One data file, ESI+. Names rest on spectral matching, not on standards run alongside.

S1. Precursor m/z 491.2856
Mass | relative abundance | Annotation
136.0756 | 0.31 | C8H10NO+
229.1543 | 1.00 | C11H21N2O3+
230.1578 | 0.11 | 
235.1440 | 0.15 | C13H19N2O2+
Interpretation: Composition C25H39N4O6+; not identified further. Retention 4.5 min.

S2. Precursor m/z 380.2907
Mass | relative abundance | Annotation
95.0643 | 0.05 | 
110.0722 | 1.00 | C5H8N3+
111.0699 | 0.05 | 
156.0775 | 0.79 | C6H10N3O2+
157.0787 | 0.05 | 
170.0589 | 0.04 | 
225.1080 | 0.05 | 
380.2909 | 0.13 | precursor
Interpretation: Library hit: His-C15:0; C21H37N3O3; [M+H]+; CCCCCCCCCCCCCCC(=O)NC(Cc1ncc[nH]1)C(=O)O. Ambiguous: CCCCCCCCCCCCCCC(=O)NC(Cc1c[nH]cn1)C(=O)O fits too. Retention 6.8 min.

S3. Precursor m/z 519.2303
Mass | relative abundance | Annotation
102.0541 | 0.12 | 
110.0729 | 0.04 | 
129.1026 | 0.05 | C6H13N2O+
130.0512 | 0.09 | 
147.0772 | 0.08 | C5H11N2O3+
148.0596 | 0.19 | C5H10NO4+
170.1193 | 0.05 | 
171.0766 | 0.05 | C7H11N2O3+
195.0771 | 0.06 | C9H11N2O3+
197.1289 | 0.42 | C10H17N2O2+
213.0874 | 0.11 | C9H13N2O4+
215.1391 | 1.00 | C10H19N2O3+
216.1428 | 0.09 | 
225.1237 | 0.15 | C11H17N2O3+
226.1261 | 0.05 | 
241.0814 | 0.50 | C10H13N2O5+
243.1335 | 0.23 | C11H19N2O4+
244.1296 | 0.30 | C10H18N3O4+
245.1322 | 0.05 | 
259.0928 | 0.63 | C10H15N2O6+
260.0977 | 0.06 | 
277.1043 | 0.07 | C10H17N2O7+
Interpretation: C21H35N4O11+; most likely C21H34N4O11 as [M+H]+. No structure assigned. Likely class: Polypeptides. Retention 3.5 min.
Candidates for C21H34N4O11 [M+H]+, with the chance of each: CC(C)CC(NC(=O)C(N)CCC(=O)O)C(=O)NC(CCC(=O)O)C(=O)NC(CCC(=O)O)C(=O)O (in silico): 0.10; CCC(C)C(NC(=O)C(N)CCC(=O)O)C(=O)NC(CCC(=O)O)C(=O)NC(CCC(=O)O)C(=O)O (in silico): 0.03; something else: 0.87

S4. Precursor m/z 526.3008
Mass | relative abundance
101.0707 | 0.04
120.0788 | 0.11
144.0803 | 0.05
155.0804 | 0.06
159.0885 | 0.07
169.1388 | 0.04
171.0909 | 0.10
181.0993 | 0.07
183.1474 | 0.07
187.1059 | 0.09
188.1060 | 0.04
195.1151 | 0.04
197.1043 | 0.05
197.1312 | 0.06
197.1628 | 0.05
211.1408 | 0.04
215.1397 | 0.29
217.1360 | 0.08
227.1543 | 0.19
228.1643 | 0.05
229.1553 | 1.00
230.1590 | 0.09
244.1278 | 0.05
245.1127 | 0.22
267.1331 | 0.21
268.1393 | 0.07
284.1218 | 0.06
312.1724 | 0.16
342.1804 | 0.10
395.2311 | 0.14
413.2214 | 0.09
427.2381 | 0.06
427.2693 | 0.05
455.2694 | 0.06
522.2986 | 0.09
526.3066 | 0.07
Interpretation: Not annotated. Retention 5.6 min.

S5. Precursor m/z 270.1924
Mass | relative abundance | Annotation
98.0606 | 0.12 | C5H8NO+
138.1274 | 0.06 | C9H16N+
141.1016 | 0.07 | C7H13N2O+
166.1227 | 0.08 | C10H16NO+
183.1489 | 0.61 | C10H19N2O+ (C2H5N3O lost)
184.1527 | 0.07 | 
211.1440 | 1.00 | C11H19N2O2+ (CH5N3 lost)
212.1469 | 0.12 | 
253.1664 | 0.05 | C12H21N4O2+ (NH3 lost)
270.1924 | 0.18 | precursor
Interpretation: C12H24N5O2+; most likely C12H23N5O2 as [M+H]+. No structure assigned. Likely class: Carboxylic acids and derivatives. Retention 3.2 min.
Candidates for C12H23N5O2 [M+H]+, with the chance of each: cyclo(L-Leu-Arg), CC(C)CC1NC(=O)C(CCCNC(=N)N)NC1=O: 0.44; CCC(C)C1NC(=O)C(CCCNC(=N)N)NC1=O (in silico): 0.07; something else: 0.49

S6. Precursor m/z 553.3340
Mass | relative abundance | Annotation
155.1175 | 0.05 | C8H15N2O+
183.1126 | 0.05 | C9H15N2O2+
195.1127 | 0.05 | C10H15N2O2+
200.1389 | 0.37 | C9H18N3O2+
201.1422 | 0.04 | 
228.1341 | 0.08 | C10H18N3O3+
229.1542 | 0.98 | C11H21N2O3+
230.1577 | 0.11 | 
326.2064 | 1.00 | 
327.2100 | 0.20 | 
Interpretation: C26H45N6O7+; most likely C26H44N6O7 as [M+H]+. No structure assigned. Likely class: Polypeptides. Retention 4.6 min.
Candidates for C26H44N6O7 [M+H]+, with the chance of each: CCC(C)C(NC(=O)C(N)CC(N)=O)C(=O)N1CCCC1C(=O)N1CCCC1C(=O)NC(CC(C)C)C(=O)O: 0.30; CCC(C)C(NC(=O)C1CCCN1C(=O)C1CCCN1C(=O)C(NC(=O)C(N)CC(N)=O)C(C)CC)C(=O)O (in silico): 0.08; something else: 0.62

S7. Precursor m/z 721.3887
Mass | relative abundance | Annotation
116.0710 | 0.04 | C5H10NO2+
120.0799 | 0.06 | C8H10N+
130.0482 | 0.04 | C3H9NNaO3+
131.0893 | 0.04 | 
133.0850 | 0.19 | 
155.0835 | 0.06 | 
169.1354 | 0.04 | 
177.1134 | 0.06 | 
186.1199 | 0.04 | 
191.1238 | 0.05 | 
211.1410 | 0.04 | 
212.1026 | 0.05 | C9H14N3O3+
215.1429 | 0.04 | C15H19O+
217.1262 | 0.03 | 
229.1531 | 0.14 | C9H22N2NaO3+
230.1045 | 0.03 | C11H12N5O+
231.1056 | 0.03 | 
235.1081 | 0.09 | C12H15N2O3+
243.1344 | 0.04 | 
244.1294 | 0.07 | C10H18N3O4+
245.1158 | 0.09 | 
246.1223 | 0.04 | 
326.2110 | 0.04 | C21H28NO2+
341.1885 | 0.03 | C23H26NaO+
342.1860 | 0.06 | 
344.1773 | 0.03 | 
351.1237 | 0.04 | 
363.1972 | 0.04 | 
392.2104 | 0.03 | 
473.2762 | 0.06 | 
562.2947 | 0.03 | 
583.3331 | 0.05 | C31H48N2NaO7+
608.3091 | 0.33 | 
609.3077 | 0.12 | 
610.3058 | 0.04 | 
721.3873 | 1.00 | precursor
Interpretation: C36H54N6NaO8+; most likely C36H54N6O8 as [M+Na]+. No structure assigned. Likely class: Polypeptides. This ion alone may not settle the call. Retention 6.6 min.

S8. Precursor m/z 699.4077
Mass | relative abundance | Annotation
120.0797 | 0.09 | 
126.0530 | 0.06 | 
129.0917 | 0.05 | C7H13O2+
133.0856 | 0.13 | 
173.0938 | 0.04 | 
177.1125 | 0.07 | 
187.1076 | 0.04 | C8H15N2O3+
195.1122 | 0.14 | C10H15N2O2+
211.1426 | 0.07 | 
217.1340 | 0.20 | C13H17N2O+
218.1291 | 0.04 | C12H16N3O+
219.1548 | 0.05 | 
229.1507 | 0.15 | 
231.1269 | 0.05 | 
243.1208 | 0.04 | C8H15N6O3+
245.1305 | 0.25 | 
246.1305 | 0.05 | 
260.1117 | 0.05 | 
261.1646 | 0.04 | C20H21+
263.1308 | 0.05 | 
279.1715 | 0.13 | C15H23N2O3+
280.1712 | 0.07 | 
314.1853 | 0.05 | 
324.1939 | 0.11 | 
341.1797 | 0.05 | 
342.1819 | 0.20 | C19H24N3O3+
343.1852 | 0.05 | 
360.1955 | 0.13 | C24H26NO2+
376.2232 | 0.36 | C20H30N3O4+
377.2235 | 0.08 | C24H29N2O2+
473.2747 | 1.00 | C25H37N4O5+
474.2807 | 0.32 | 
475.2850 | 0.06 | 
481.2738 | 0.05 | 
583.3256 | 0.05 | 
697.3591 | 0.05 | 
Interpretation: C36H55N6O8+; most likely C36H54N6O8 as [M+H]+. No structure assigned. Retention 6.6 min.

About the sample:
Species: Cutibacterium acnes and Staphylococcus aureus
Mass spectrometer: maXis
Study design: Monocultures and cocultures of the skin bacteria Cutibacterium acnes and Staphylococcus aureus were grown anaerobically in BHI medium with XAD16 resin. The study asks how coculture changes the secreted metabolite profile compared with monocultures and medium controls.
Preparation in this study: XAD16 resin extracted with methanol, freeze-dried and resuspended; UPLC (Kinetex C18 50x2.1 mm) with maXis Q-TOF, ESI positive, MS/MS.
Run details: method: C18 reversed phase, maXis Q-TOF, ESI positive; medium: BHI with XAD16; setting: anaerobic; treatment: coculture; extract: methanol-water (4:1); strain: KPA171202 and JE2; material: culture XAD16 extract
Data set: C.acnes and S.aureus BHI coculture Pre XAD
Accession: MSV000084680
